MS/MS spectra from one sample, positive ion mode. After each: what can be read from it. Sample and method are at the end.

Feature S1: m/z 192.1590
strong (>30%): 174.1484 [C9H20NO2+ (H2O lost)] 192.1590 [C9H22NO3+ (precursor)]
medium (5-30%): 74.0963 [C4H12N+] 98.0962 [C6H12N+ (C3H10O3 lost)] 107.9596 110.0126 116.1067 [C6H14NO+ (C3H8O2 lost)] 119.0175 128.0186 156.1379 [C9H18NO+ (2 H2O lost)] 161.0593 174.0545
weak (<5%): 73.0283 [C3H5O2+] 105.0697 [C8H9+ (CH13NO3 lost)] 133.0644 151.9491 169.9598 175.1520
Interpretation: C9H22NO3+; most likely C9H21NO3 as [M+H]+. No structure assigned. Confidence 0.97. RT = 0.3 min.
Structure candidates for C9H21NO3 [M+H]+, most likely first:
- Triisopropanolamine, CC(O)CN(CC(C)O)CC(C)O (0.41)
- 1-[2-hydroxypropan-2-yl(1-hydroxypropyl)amino]propan-1-ol, CCC(O)N(C(O)CC)C(C)(C)O (0.05)
- something else (0.54)

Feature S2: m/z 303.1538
strong (>30%): 98.0598 [C5H8NO+] 99.0438 [C5H7O2+] 113.0594 [C6H9O2+] 116.0703 [C5H10NO2+] 303.1544 [C13H23N2O6+ (precursor)]
medium (5-30%): 71.0490 [C4H7O+] 102.0911 [C5H12NO+] 107.0489 [C7H7O+] 168.1015 [C9H14NO2+] 176.0702 [C10H10NO2+] 188.0912 [C8H14NO4+] 218.0805 [C12H12NO3+ (CH11NO3 lost)] 235.1071 [C12H15N2O3+ (CH8O3 lost)] 238.1069 [C12H16NO4+ (CH7NO2 lost)] 250.1070 [C13H16NO4+ (2 H2O + NH3 lost)] 271.0598 285.1441 [C13H21N2O5+ (H2O lost)] 289.0698
Interpretation: The ion is C13H23N2O6+. Confidence 0.97. RT = 0.3 min

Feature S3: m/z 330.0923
strong (>30%): 330.0921 [C12H16N3O8+ (precursor)]
medium (5-30%): 56.0497 [C3H6N+] 95.0601 [C5H7N2+] 141.0655 [C6H9N2O2+] 185.0552 [C7H9N2O4+] 213.0738 [C8H11N3O4+•] 231.0605 [C8H11N2O6+ (C4H5NO2 lost)]
weak (<5%): 107.0600 [C6H7N2+] 109.1008 [C8H13+] 118.0859 [C5H12NO2+] 128.0340 [C5H6NO3+] 146.0444 [C5H8NO4+] 167.0680 214.0794 215.0659 [C8H11N2O5+] 284.0864 [C11H14N3O6+ (CH2O2 lost)] 286.1029 [C11H16N3O6+ (CO2 lost)] 312.0814 [C12H14N3O7+ (H2O lost)]
Interpretation: Best ion formula, uncertain: C12H16N3O8+. Confidence 0.65. RT = 0.3 min

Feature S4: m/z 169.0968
strong (>30%): 107.0489 [C7H7O+ (CH6N2O lost)] 151.0723 169.0966 [C8H13N2O2+ (precursor)]
medium (5-30%): 70.0650 [C4H8N+ (C4H5NO2 lost)] 79.0540 [C6H7+ (C2H6N2O2 lost)] 108.0521 120.0805 123.0438 [C7H7O2+ (CH6N2 lost)] 123.0802 128.9504 139.0723 144.9970 145.9973 146.9609 146.9934 151.0392 151.0859 [C8H11N2O+ (H2O lost)] 152.0687
Interpretation: The ion is C8H13N2O2+. Confidence 0.99. RT = 0.5 min

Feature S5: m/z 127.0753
strong (>30%): 81.0697 [C6H9+ (CH2O2 lost)] 127.0726
medium (5-30%): 57.0336 [C3H5O+ (C4H6O lost)] 71.0490 [C4H7O+ (C3H4O lost)] 79.0540 [C6H7+ (CH4O2 lost)] 81.0333 [C5H5O+ (C2H6O lost)] 82.0650 85.0507 85.0646 [C5H9O+ (C2H2O lost)] 99.0439 [C5H7O2+ (C2H4 lost)] 99.0801 [C6H11O+ (CO lost)] 109.0282 109.0645 [C7H9O+ (H2O lost)]
weak (<5%): 53.0387 [C4H5+ (C3H6O2 lost)] 55.0544 [C4H7+ (C3H4O2 lost)] 67.0542 [C5H7+ (C2H4O2 lost)] 85.0282 [C4H5O2+ (C3H6 lost)] 109.1009
Interpretation: The ion is C7H11O2+. Confidence 1.00. RT = 1.0 min

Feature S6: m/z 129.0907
strong (>30%): 69.0698 [C5H9+ (C2H4O2 lost)] 111.0802 [C7H11O+ (H2O lost)]
medium (5-30%): 55.0545 [C4H7+ (C3H6O2 lost)] 57.0700 [C4H9+ (C3H4O2 lost)] 74.0963 83.0489 [C5H7O+ (C2H6O lost)] 83.0853 [C6H11+ (CH2O2 lost)] 84.0442 93.0697 [C7H9+ (2 H2O lost)] 97.0074 97.0282 111.0439 112.0833 129.0907 [C7H13O2+ (precursor)]
weak (<5%): 55.0180 69.0334 73.0283 101.0231
Interpretation: C7H13O2+; most likely C7H12O2 as [M+H]+. No structure assigned. Confidence 0.90. RT = 1.4 min.
Structure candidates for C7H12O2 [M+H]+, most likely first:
- 5-propyloxolan-2-one, CCCC1CCC(=O)O1 (0.08)
- 5-methylhex-4-enoic acid, CC(C)=CCCC(=O)O (0.04)
- something else (0.88)

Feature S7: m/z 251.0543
strong (>30%): 99.0074 [C4H3O3+] 141.0179 [C6H5O4+] 251.0543 [C12H11O6+ (precursor)]
medium (5-30%): 83.0489 [C5H7O+] 109.0281 [C6H5O2+] 111.0437 [C6H7O2+] 123.0073 137.0231 [C7H5O3+] 155.0335 [C7H7O4+ (C5H4O2 lost)] 191.0698 195.0283 [C9H7O5+ (C3H4O lost)] 223.0594 [C11H11O5+ (CO lost)] 233.0798
weak (<5%): 116.1067 150.0544 177.0908 205.0495 [C11H9O4+ (CH2O2 lost)] 205.0855
Interpretation: The ion is C12H11O6+. Confidence 0.99. RT = 1.9 min

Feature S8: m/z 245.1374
strong (>30%): 149.0957 [C10H13O+ (C2H8O4 lost)] 167.1062 [C10H15O2+ (C2H6O3 lost)] 209.1166 [C12H17O3+ (2 H2O lost)]
medium (5-30%): 86.0962 107.0851 [C8H11+] 119.0853 [C9H11+] 121.1008 131.0853 [C10H11+] 133.1009 145.1007 [C11H13+] 147.1164 163.1112 [C11H15O+ (CH6O4 lost)] 168.1095 181.1219 [C11H17O2+ (CH2O2 + H2O lost)] 191.1062 [C12H15O2+ (3 H2O lost)] 204.9271 210.1206 227.1264 [C12H19O4+ (H2O lost)]
Interpretation: C12H21O5+; most likely C12H20O5 as [M+H]+. No structure assigned. Confidence 0.94. RT = 2.0 min

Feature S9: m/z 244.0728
strong (>30%): 141.0098 [C7H6ClO+] 167.1061 [C10H15O2+ (CClNO lost)] 202.0624 [C9H13ClNO2+ (C2H2O lost)]
medium (5-30%): 86.0962 [C5H12N+] 131.0852 [C10H11+] 149.0957 [C10H13O+ (CH2ClNO2 lost)] 167.0253 [C9H8ClO+ (C2H7NO2 lost)] 184.0518 [C9H11ClNO+ (C2H4O2 lost)] 209.1167 226.0623 [C11H13ClNO2+ (H2O lost)] 244.0749 [C11H15ClNO3+ (precursor)]
weak (<5%): 60.0445 142.0131 151.0725 163.1110 191.1061 203.0661 227.1268
Interpretation: C11H15ClNO3+; most likely C11H14ClNO3 as [M+H]+. No structure assigned. Confidence 0.98. RT = 2.3 min

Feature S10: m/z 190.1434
strong (>30%): 129.0906 [C7H13O2+ (C2H7NO lost)]
medium (5-30%): 83.0853 [C6H11+] 111.0801 [C7H11O+ (C2H9NO2 lost)] 131.0851 139.9818 167.9765
weak (<5%): 55.0544 69.0698 [C5H9+] 109.1010 116.9659 130.0940 145.1007 149.0229 155.1062 173.0706
Interpretation: C9H20NO3+; most likely C9H16O3 as [M+NH4]+. No structure assigned. Confidence 0.91. RT = 2.3 min

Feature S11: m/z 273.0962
strong (>30%): 58.0653 181.0854 [C10H13O3+ (C2H4O4 lost)] 191.0697 [C11H11O3+ (CH6O4 lost)] 209.0802 [C11H13O4+ (CH2O2 + H2O lost)] 255.0857 [C12H15O6+ (H2O lost)]
medium (5-30%): 123.1164 [C9H15+] 149.0593 [C9H9O2+] 153.0905 [C9H13O2+] 210.0835 237.0751 [C12H13O5+ (2 H2O lost)]
weak (<5%): 81.0697 121.0644 133.0644 163.0747 177.0542 182.0889 193.0854 [C11H13O3+ (CH4O4 lost)] 256.0893
Interpretation: C12H17O7+; most likely C12H16O7 as [M+H]+. No structure assigned. Confidence 0.99. RT = 2.5 min

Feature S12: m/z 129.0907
strong (>30%): 55.0544 [C4H7+ (C3H6O2 lost)] 69.0698 [C5H9+ (C2H4O2 lost)] 83.0853 [C6H11+ (CH2O2 lost)]
medium (5-30%): 73.0646 [C4H9O+ (C3H4O lost)] 84.0886 111.0801 [C7H11O+ (H2O lost)] 129.0906 [C7H13O2+ (precursor)]
Interpretation: The ion is C7H13O2+. Confidence 1.00. RT = 2.5 min

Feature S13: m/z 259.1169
strong (>30%): 197.0802 [C10H13O4+ (C2H6O2 lost)]
medium (5-30%): 137.0593 [C8H9O2+] 169.0853 [C9H13O3+ (C3H6O3 lost)] 198.0835
weak (<5%): 151.0749 231.0645 259.1152 [C12H19O6+ (precursor)]
Interpretation: Best ion formula, uncertain: C12H19O6+. Confidence 0.51. RT = 2.5 min

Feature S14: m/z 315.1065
strong (>30%): 183.0647 [C9H11O4+]
medium (5-30%): 74.0963 102.0911 116.1066 123.1164 [C9H15+] 127.0750 [C7H11O2+] 139.0386 [C7H7O3+] 141.0544 [C7H9O3+] 151.0384 [C8H7O3+] 155.0698 [C8H11O3+] 167.0697 [C9H11O3+] 169.0854 [C9H13O3+] 184.0688 197.0803 [C10H13O4+] 223.0957 [C12H15O4+ (C2H4O4 lost)] 237.0751 [C12H13O5+ (C2H6O3 lost)] 251.0909 [C13H15O5+ (CH2O2 + H2O lost)] 297.0955 [C14H17O7+ (H2O lost)]
Interpretation: C14H19O8+; most likely C14H18O8 as [M+H]+. No structure assigned. Confidence 0.98. RT = 2.6 min

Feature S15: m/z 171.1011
strong (>30%): 111.0801 [C7H11O+ (C2H4O2 lost)] 125.0594 [C7H9O2+ (C2H6O lost)] 125.0958 [C8H13O+ (CH2O2 lost)] 148.9766
medium (5-30%): 55.0544 [C4H7+] 69.0698 [C5H9+] 72.0442 83.0853 [C6H11+ (C3H4O3 lost)] 89.0707 93.0697 [C7H9+ (C2H6O3 lost)] 97.0646 [C6H9O+ (C3H6O2 lost)] 107.0853 [C8H11+ (CH2O2 + H2O lost)] 111.0438 [C6H7O2+ (C3H8O lost)] 129.0907 [C7H13O2+ (C2H2O lost)] 130.9660 148.0181 153.0543 153.0905 [C9H13O2+ (H2O lost)]
Interpretation: The ion is C9H15O3+. Confidence 1.00. RT = 2.6 min

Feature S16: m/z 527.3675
strong (>30%): 102.0911 [C5H12NO+] 144.1015 [C7H14NO2+] 527.3677 [C28H51N2O7+ (precursor)]
medium (5-30%): 84.0806 [C5H10N+] 87.0438 [C4H7O2+] 123.1165 [C9H15+] 128.1066 [C7H14NO+] 302.1952 [C15H28NO5+]
weak (<5%): 62.0601 81.0697 103.0945 170.1169 184.1688 226.1800 237.0753
Interpretation: C28H51N2O7+; most likely C28H50N2O7 as [M+H]+. No structure assigned. Confidence 0.91. RT = 2.6 min.
Structure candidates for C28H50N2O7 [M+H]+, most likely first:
- CC(=O)OCCN1C(C)(C)CC(OC(=O)CCC(=O)OC2CC(C)(C)N(CCO)C(C)(C)C2)CC1(C)C (in silico) (0.13)
- something else (0.87)

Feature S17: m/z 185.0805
strong (>30%): 185.0803 [C9H13O4+ (precursor)]
medium (5-30%): 125.0593 [C7H9O2+ (C2H4O2 lost)] 139.0750 [C8H11O2+ (CH2O2 lost)]
weak (<5%): 57.0700 [C4H9+] 79.0540 [C6H7+] 81.0697 [C6H9+] 84.9594 85.0282 [C4H5O2+] 97.0282 [C5H5O2+ (C4H8O2 lost)] 97.0645 [C6H9O+ (C3H4O3 lost)] 102.0547 102.0911 107.0488 [C7H7O+ (C2H6O3 lost)] 109.0645 [C7H9O+ (C2H4O3 lost)] 111.0801 [C7H11O+ (C2H2O3 lost)] 140.0784 166.0854 167.0698 [C9H11O3+ (H2O lost)]
Interpretation: C9H13O4+; most likely C9H12O4 as [M+H]+. No structure assigned. Confidence 0.93. RT = 2.6 min

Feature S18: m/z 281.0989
strong (>30%): 281.0988 [C12H18NaO6+ (precursor)]
medium (5-30%): 55.0544 [C4H7+] 57.0700 [C4H9+] 67.0542 [C5H7+] 69.0698 [C5H9+] 81.0697 [C6H9+] 83.0853 [C6H11+] 95.0853 [C7H11+] 97.1009 [C7H13+] 109.1010 [C8H13+] 111.1166 [C8H15+] 147.1166 161.1321 245.2256 249.0727 [C11H14NaO5+ (CH4O lost)] 258.0912 263.0888 [C12H16NaO5+ (H2O lost)] 263.2364
Interpretation: C12H18NaO6+; most likely C12H18O6 as [M+Na]+. No structure assigned. Confidence 0.93. RT = 2.6 min

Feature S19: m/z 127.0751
strong (>30%): 85.0646 [C5H9O+ (C2H2O lost)]
medium (5-30%): 67.0542 [C5H7+ (C2H4O2 lost)] 79.0540 [C6H7+ (CH4O2 lost)] 81.0697 [C6H9+ (CH2O2 lost)] 109.0645 [C7H9O+ (H2O lost)] 127.0737 [C7H11O2+ (precursor)]
weak (<5%): 86.0678
Interpretation: The ion is C7H11O2+. Confidence 1.00. RT = 2.7 min

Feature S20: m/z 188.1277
strong (>30%): 72.0442 [C3H6NO+] 86.0962 [C5H12N+] 128.1066 [C7H14NO+ (C2H4O2 lost)] 146.1172 [C7H16NO2+ (C2H2O lost)]
medium (5-30%): 57.0700 60.0445 [C2H6NO+] 69.0698 [C5H9+] 81.0697 83.0853 97.1009 105.0696 109.0645 111.0802 123.0799 125.0958 143.0853 161.0956 165.9811
Interpretation: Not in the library, but it fragments like N-(5-acetamidopentyl)acetamide (CC(=O)NCCCCCNC(C)=O) offset by +0.9840 = +O -HN. Ion C9H18NO3+, neutral C9H17NO3. The link is tentative. RT = 2.7 min

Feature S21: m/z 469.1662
strong (>30%): 469.1662 [C20H30NaO11+ (precursor)]
medium (5-30%): 203.0519 [C6H12NaO6+] 245.1139 [C13H18NaO3+] 289.1032 [C14H18NaO5+] 307.1137 [C14H20NaO6+]
weak (<5%): 81.0696 [C6H9+] 99.0804 163.0721 [C8H12NaO2+] 207.1001 [C12H15O3+]
Interpretation: C20H30NaO11+; most likely C20H30O11 as [M+Na]+. No structure assigned. Confidence 0.99. RT = 2.7 min

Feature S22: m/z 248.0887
strong (>30%): 248.0886 [C11H15NNaO4+ (precursor)]
medium (5-30%): 106.0860 [C4H12NO2+] 118.0859 [C5H12NO2+] 205.0831 [C10H14NaO3+ (HNCO lost)]
weak (<5%): 69.0698 [C5H9+] 85.0646 [C5H9O+] 95.0853 [C7H11+] 107.0488 [C7H7O+] 107.0850 [C8H11+] 113.0594 [C6H9O2+] 145.0642 [C10H9O+] 161.0706 161.0956 [C11H13O+ (H2NNaO3 lost)] 189.0889 [C10H14NaO2+ (CHNO2 lost)] 202.1067 203.1045 230.0780 [C11H13NNaO3+ (H2O lost)] 231.0992
Interpretation: C11H15NNaO4+; most likely C11H15NO4 as [M+Na]+. No structure assigned. Confidence 0.95. RT = 2.8 min

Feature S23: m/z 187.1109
strong (>30%): 129.0695 [C10H9+ (C3H6O lost)] 187.1111 [C13H15O+ (precursor)]
medium (5-30%): 56.9649 57.0700 [C4H9+] 81.0697 [C6H9+] 85.0282 102.0547 102.0911 107.0488 [C7H7O+ (C6H8 lost)] 109.0645 [C7H9O+ (C6H6 lost)] 123.0801 [C8H11O+ (C5H4 lost)] 143.0852 [C11H11+ (C2H4O lost)] 145.0644 [C10H9O+ (C3H6 lost)] 145.1008 [C11H13+ (C2H2O lost)] 159.0801 [C11H11O+ (C2H4 lost)] 159.1163 [C12H15+ (CO lost)] 169.1004 [C13H13+ (H2O lost)] 170.1169
Interpretation: The ion is C13H15O+. Confidence 0.98. RT = 2.8 min

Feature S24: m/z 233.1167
strong (>30%): 129.0695 [C10H9+] 157.0644 [C11H9O+ (C3H8O2 lost)] 175.0748 [C11H11O2+ (C3H6O lost)]
medium (5-30%): 83.0489 [C5H7O+] 85.0645 91.0540 [C7H7+] 107.0489 [C7H7O+] 113.0594 131.0852 [C10H11+] 133.0645 [C9H9O+] 145.0644 [C10H9O+ (C4H8O2 lost)] 145.1008 [C11H13+ (C3H4O3 lost)] 147.0800 [C10H11O+ (C4H6O2 lost)] 169.1007 [C13H13+ (CH2O2 + H2O lost)] 173.0956 [C12H13O+ (C2H4O2 lost)] 187.1113 [C13H15O+ (CH2O2 lost)] 215.1060 [C14H15O2+ (H2O lost)] 233.1158 [C14H17O3+ (precursor)]
Interpretation: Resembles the [M+H-2H2O]+ spectrum of Dihydroartemisinin (CC1CCC2C(C)C(O)OC3OC4(C)CCC1C32OO4, m/z 249.1485); the precursor differs by -CH4. That gives C14H17O3+. The scaffold is a hypothesis. RT = 2.8 min

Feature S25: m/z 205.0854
strong (>30%): 187.0746 [C12H11O2+ (H2O lost)] 205.0847 [C12H13O3+ (precursor)]
medium (5-30%): 107.0489 [C7H7O+ (C5H6O2 lost)] 117.0695 [C9H9+ (C3H4O3 lost)] 119.0852 [C9H11+ (C3H2O3 lost)] 145.0645 [C10H9O+ (C2H4O2 lost)] 145.1008 147.0436 [C9H7O2+ (C3H6O lost)] 147.0801 [C10H11O+ (C2H2O2 lost)] 159.0799 [C11H11O+ (CH2O2 lost)] 159.1162 163.0746 [C10H11O2+ (C2H2O lost)] 173.0591 [C11H9O2+ (CH4O lost)] 177.0904 [C11H13O2+ (CO lost)] 187.1100 188.0336 190.0617 191.0695 [C11H11O3+ (CH2 lost)]
Interpretation: The ion is C12H13O3+. Confidence 0.99. RT = 2.8 min

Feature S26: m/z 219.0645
strong (>30%): 191.0698 [C11H11O3+ (CO lost)] 219.0631 [C12H11O4+ (precursor)]
medium (5-30%): 69.0334 [C4H5O+] 117.0696 [C9H9+] 121.0645 [C8H9O+ (C4H2O3 lost)] 135.0801 [C9H11O+ (C3O3 lost)] 145.0634 159.1167 163.0748 [C10H11O2+ (C2O2 lost)] 173.0589 [C11H9O2+ (CH2O2 lost)] 174.0038 200.1141 201.0516 201.1632
weak (<5%): 131.0853 [C10H11+ (C2O4 lost)] 158.0685 160.0826 172.0742
Interpretation: The ion is C12H11O4+. Confidence 1.00. RT = 2.9 min.
Structure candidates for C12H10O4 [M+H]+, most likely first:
- Inotilone, CC1=CC(=O)C(=Cc2ccc(O)c(O)c2)O1 (0.07)
- 4,7-dihydroxy-3,8-dimethylnaphthalene-1,2-dione, CC1=C(O)c2ccc(O)c(C)c2C(=O)C1=O (0.04)
- something else (0.89)

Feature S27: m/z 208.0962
strong (>30%): 120.0804 [C8H10N+ (C3H4O3 lost)] 166.0857 [C9H12NO2+ (C2H2O lost)]
medium (5-30%): 84.9595 149.0957 162.0907 [C10H12NO+ (CH2O2 lost)]
weak (<5%): 93.0696 107.0852 121.0645 121.0838 131.0851 135.0800 143.9964 145.1006 149.0594 [C9H9O2+ (C2H5NO lost)] 163.0748 163.1111 191.1058 208.0945 [C11H14NO3+ (precursor)]
Interpretation: C11H13NO3, [M+H]+: N-acetylphenylalanine or an isomer (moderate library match). CC(=O)NC(Cc1ccccc1)C(=O)O. RT = 3.0 min

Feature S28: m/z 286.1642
strong (>30%): 113.0594 [C6H9O2+] 129.0696 [C10H9+] 139.0387 [C7H7O3+] 157.0644 [C11H9O+] 175.0750 [C11H11O2+] 181.0854 [C10H13O3+] 191.0699 [C11H11O3+ (C3H13NO2 lost)] 209.0803 [C11H13O4+ (C3H11NO lost)] 269.1014
medium (5-30%): 83.0489 [C5H7O+] 85.0646 [C5H9O+] 131.0853 [C10H11+] 173.0957 [C12H13O+] 205.0856 [C12H13O3+ (C2H11NO2 lost)] 215.1062 [C14H15O2+ (H9NO3 lost)] 223.0956 [C12H15O4+ (C2H9NO lost)] 241.1064 [C12H17O5+ (C2H7N lost)] 251.0908
Interpretation: C14H24NO5+; most likely C14H20O5 as [M+NH4]+. No structure assigned. Confidence 0.94. RT = 3.0 min

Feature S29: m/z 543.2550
strong (>30%): 273.1088 [C14H18NaO4+] 275.1248 [C14H20NaO4+] 291.1212 [C16H19O5+] 293.1351 [C14H22NaO5+] 543.2551 [C28H40NaO9+ (precursor)]
medium (5-30%): 56.9649 157.0644 [C11H9O+] 273.0591 [C11H13O8+] 275.0873 [C13H16NaO5+] 291.0671 [C9H16NaO9+] 292.1225 294.1380
weak (<5%): 69.0698 129.0693 [C10H9+] 131.0852 [C10H11+] 199.1107 [C14H15O+] 245.1141 525.2445 [C28H38NaO8+ (H2O lost)]
Interpretation: C28H40NaO9+; most likely C28H40O9 as [M+Na]+. No structure assigned. Confidence 0.96. RT = 3.0 min

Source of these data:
Sample origin: Alternaria
MS platform: Q Exactive
Material: fungal culture extract
Time: 3 weeks
Extract: ethyl acetate
Method: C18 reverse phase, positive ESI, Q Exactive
Data set: Chemical and Genetic Fungal Diversity
Accession: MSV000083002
